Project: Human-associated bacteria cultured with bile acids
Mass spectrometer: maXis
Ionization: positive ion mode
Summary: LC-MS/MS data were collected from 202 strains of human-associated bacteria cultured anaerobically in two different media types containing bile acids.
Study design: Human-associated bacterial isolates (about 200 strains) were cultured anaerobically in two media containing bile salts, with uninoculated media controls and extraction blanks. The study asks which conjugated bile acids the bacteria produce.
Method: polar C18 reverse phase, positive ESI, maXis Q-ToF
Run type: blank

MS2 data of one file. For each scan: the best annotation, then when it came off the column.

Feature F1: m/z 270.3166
102.1273; 4 = C6H16N+
151.1041; 1
184.2070; 3 = C12H26N+
186.2225; 29 = C12H28N+
187.2269; 4
270.3165; 100 = precursor
Annotation: The ion is C18H40N+. It comes off at 324 s.

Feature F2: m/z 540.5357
88.0774; 4
102.0935; 4
200.9529; 33
256.2639; 100 = C16H34NO+
257.2691; 21
258.2697; 4
274.2777; 3
275.2807; 3
282.2879; 3
283.2633; 34 = C18H35O2+
284.2953; 44 = C18H38NO+
285.2969; 8
311.2961; 93 = C20H39O2+
312.3014; 16
313.3009; 5
537.2557; 3
538.2610; 3
540.5346; 88 = precursor
Annotation: The ion is C34H70NO3+. It comes off at 413 s.

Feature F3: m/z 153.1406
96.0808; 9 = C6H10N+
97.0787; 5
98.0869; 5
110.0714; 4
111.0948; 3
125.1067; 14 = C7H13N2+
153.1401; 100 = precursor
Annotation: The ion is C9H17N2+. It comes off at 410 s.

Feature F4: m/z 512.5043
85.1007; 3
88.0764; 6 = C4H10NO+
102.0927; 3
229.2329; 2
256.2640; 100 = C16H34NO+
257.2668; 18
274.2737; 10 = C16H36NO2+
283.2639; 96 = C18H35O2+
284.2697; 16
285.2670; 2
311.2957; 6 = C20H39O2+
512.5067; 45 = precursor
Annotation: The ion is C32H66NO3+. Likely class: Fatty Acyls. It comes off at 404 s.

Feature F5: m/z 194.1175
82.9343; 6
105.0407; 7
107.0493; 30 = C7H7O+
107.9344; 8
107.9599; 7
125.0206; 6
125.9406; 6
135.0450; 100 = C8H7O2+
136.0531; 8
146.9719; 12
152.9522; 13
156.9633; 8
157.0363; 11
164.9422; 7
164.9850; 6
166.9250; 10
168.9525; 8
170.9158; 7
Annotation: The ion is C11H16NO2+. It comes off at 97 s.
